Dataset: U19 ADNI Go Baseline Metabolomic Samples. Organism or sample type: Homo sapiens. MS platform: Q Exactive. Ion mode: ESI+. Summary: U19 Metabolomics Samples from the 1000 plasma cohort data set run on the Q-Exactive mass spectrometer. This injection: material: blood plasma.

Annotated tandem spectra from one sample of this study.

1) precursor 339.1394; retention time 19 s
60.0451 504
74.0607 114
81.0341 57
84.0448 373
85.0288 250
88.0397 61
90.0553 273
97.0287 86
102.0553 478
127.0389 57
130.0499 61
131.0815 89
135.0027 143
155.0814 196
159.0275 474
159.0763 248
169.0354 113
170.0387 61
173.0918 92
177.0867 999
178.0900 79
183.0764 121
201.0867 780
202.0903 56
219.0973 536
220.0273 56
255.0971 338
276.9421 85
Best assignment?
Likely formula C12H22N2O9 ([M+H]+, ion C12H23N2O9+). Class: Carboxylic acids and derivatives. Confidence 0.99.
Peak assignments: m/z 60.0451 C2H6NO+; m/z 74.0607 C3H8NO+; m/z 81.0341 C5H5O+; m/z 84.0448 C4H6NO+; m/z 85.0288 C4H5O2+; m/z 88.0397 C3H6NO2+; m/z 90.0553 C3H8NO2+; m/z 97.0287 C5H5O2+; m/z 102.0553 C4H8NO2+; m/z 127.0389 C6H7O3+; m/z 130.0499 C5H8NO3+; m/z 131.0815 C5H11N2O2+; m/z 135.0027 C2H3N2O5+; m/z 155.0814 C7H11N2O2+; m/z 159.0763 C6H11N2O3+; m/z 173.0918 C7H13N2O3+; m/z 177.0867 C6H13N2O4+; m/z 183.0764 C8H11N2O3+; m/z 201.0867 C8H13N2O4+; m/z 219.0973 C8H15N2O5+; m/z 255.0971 C11H15N2O5+ (CH8O4 lost)

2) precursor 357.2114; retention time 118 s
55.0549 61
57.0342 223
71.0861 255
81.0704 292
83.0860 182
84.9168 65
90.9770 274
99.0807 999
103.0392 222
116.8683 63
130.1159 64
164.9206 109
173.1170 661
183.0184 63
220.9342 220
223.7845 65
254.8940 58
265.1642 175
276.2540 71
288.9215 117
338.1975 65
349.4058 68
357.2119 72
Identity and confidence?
Likely formula C15H32O9 ([M+H]+, ion C15H33O9+). Class: Glycerolipids. Confidence 0.94.
Peak assignments: m/z 55.0549 C4H7+; m/z 57.0342 C3H5O+; m/z 71.0861 C5H11+; m/z 81.0704 C6H9+; m/z 83.0860 C6H11+; m/z 99.0807 C6H11O+; m/z 103.0392 C4H7O3+; m/z 173.1170 C9H17O3+; m/z 265.1642 C12H25O6+ (C3H8O3 lost); m/z 357.2119 precursor
Structure candidates for C15H32O9 [M+H]+, most likely first: CCC(COCC(O)CO)(COCC(O)CO)COCC(O)CO: 53%; 3-[5,6-bis(2,3-dihydroxypropoxy)hexoxy]propane-1,2-diol, OCC(O)COCCCCC(COCC(O)CO)OCC(O)CO: 4%; CCC(COC(CO)CO)(COC(CO)CO)COC(CO)CO (in silico): 4%; something else: 39%

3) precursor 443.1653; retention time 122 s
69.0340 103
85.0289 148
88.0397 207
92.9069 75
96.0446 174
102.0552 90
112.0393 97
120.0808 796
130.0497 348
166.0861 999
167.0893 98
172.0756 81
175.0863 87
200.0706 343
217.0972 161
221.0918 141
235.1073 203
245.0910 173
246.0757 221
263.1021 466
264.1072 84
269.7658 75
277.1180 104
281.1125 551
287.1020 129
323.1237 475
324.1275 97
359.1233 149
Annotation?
Likely formula C19H26N2O10 ([M+H]+, ion C19H27N2O10+). Class: Carboxylic acids and derivatives. Confidence 0.97.
Peak assignments: m/z 69.0340 C4H5O+; m/z 85.0289 C4H5O2+; m/z 88.0397 C3H6NO2+; m/z 96.0446 C5H6NO+; m/z 102.0552 C4H8NO2+; m/z 112.0393 C5H6NO2+; m/z 120.0808 C8H10N+; m/z 130.0497 C5H8NO3+; m/z 166.0861 C9H12NO2+; m/z 172.0756 C11H10NO+; m/z 175.0863 C10H11N2O+; m/z 200.0706 C12H10NO2+; m/z 217.0972 C12H13N2O2+; m/z 221.0918 C11H13N2O3+; m/z 235.1073 C12H15N2O3+; m/z 246.0757 C13H12NO4+; m/z 263.1021 C13H15N2O4+; m/z 277.1180 C14H17N2O4+; m/z 281.1125 C13H17N2O5+; m/z 323.1237 C15H19N2O6+; m/z 359.1233 C18H19N2O6+ (CH8O4 lost)

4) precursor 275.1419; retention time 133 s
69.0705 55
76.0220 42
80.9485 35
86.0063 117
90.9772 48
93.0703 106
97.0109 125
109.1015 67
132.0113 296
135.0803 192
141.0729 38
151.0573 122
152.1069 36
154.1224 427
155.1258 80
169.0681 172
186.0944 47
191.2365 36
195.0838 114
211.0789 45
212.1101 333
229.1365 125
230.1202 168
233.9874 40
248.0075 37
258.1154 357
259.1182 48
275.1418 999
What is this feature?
Likely formula C12H22N2O3S ([M+H]+, ion C12H23N2O3S+). Class: Carboxylic acids and derivatives. Confidence 0.80.
Peak assignments: m/z 69.0705 C5H9+; m/z 76.0220 C2H6NS+; m/z 86.0063 C3H4NS+; m/z 93.0703 C7H9+; m/z 97.0109 C5H5S+; m/z 109.1015 C8H13+; m/z 132.0113 C4H6NO2S+; m/z 135.0803 C9H11O+; m/z 141.0729 C8H13S+; m/z 151.0573 C9H11S+; m/z 152.1069 C9H14NO+; m/z 154.1224 C9H16NO+; m/z 169.0681 C9H13OS+; m/z 186.0944 C9H16NOS+ (C3H7NO2 lost); m/z 195.0838 C11H15OS+ (CH8N2O2 lost); m/z 211.0789 C11H15O2S+ (CH8N2O lost); m/z 212.1101 C11H18NOS+ (CH5NO2 lost); m/z 229.1365 C11H21N2OS+ (CH2O2 lost); m/z 230.1202 C11H20NO2S+ (CH3NO lost); m/z 258.1154 C12H20NO3S+ (NH3 lost); m/z 275.1418 precursor
Structure candidates for C12H22N2O3S [M+H]+, most likely first: NC(=O)CCCCCCCC1NC(C(=O)O)CS1 (in silico): 13%; something else: 87%

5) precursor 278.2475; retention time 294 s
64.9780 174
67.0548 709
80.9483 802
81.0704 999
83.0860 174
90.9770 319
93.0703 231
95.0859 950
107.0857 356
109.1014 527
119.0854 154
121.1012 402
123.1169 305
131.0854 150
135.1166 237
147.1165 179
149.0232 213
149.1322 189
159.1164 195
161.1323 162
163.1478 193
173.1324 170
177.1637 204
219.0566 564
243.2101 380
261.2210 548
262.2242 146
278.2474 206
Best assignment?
Ion formula C18H32NO+; adduct and structure open. Confidence 0.96.
Peak assignments: m/z 67.0548 C5H7+; m/z 81.0704 C6H9+; m/z 83.0860 C6H11+; m/z 93.0703 C7H9+; m/z 95.0859 C7H11+; m/z 107.0857 C8H11+; m/z 109.1014 C8H13+; m/z 119.0854 C9H11+; m/z 121.1012 C9H13+; m/z 123.1169 C9H15+; m/z 131.0854 C10H11+; m/z 135.1166 C10H15+; m/z 147.1165 C11H15+; m/z 149.1322 C11H17+; m/z 161.1323 C12H17+; m/z 163.1478 C12H19+; m/z 177.1637 C13H21+; m/z 243.2101 C18H27+ (H2O + NH3 lost); m/z 261.2210 C18H29O+ (NH3 lost); m/z 278.2474 precursor

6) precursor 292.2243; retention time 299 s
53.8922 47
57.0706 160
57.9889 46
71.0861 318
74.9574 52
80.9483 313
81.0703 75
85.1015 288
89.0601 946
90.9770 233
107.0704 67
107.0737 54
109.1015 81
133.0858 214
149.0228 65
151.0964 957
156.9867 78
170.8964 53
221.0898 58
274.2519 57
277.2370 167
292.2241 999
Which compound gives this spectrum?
Ion formula C16H31NNaO2+; adduct and structure open. This ion alone may not settle the call. Confidence 0.93.
Peak assignments: m/z 57.0706 C4H9+; m/z 71.0861 C5H11+; m/z 81.0703 C6H9+; m/z 85.1015 C6H13+; m/z 109.1015 C8H13+; m/z 292.2241 precursor
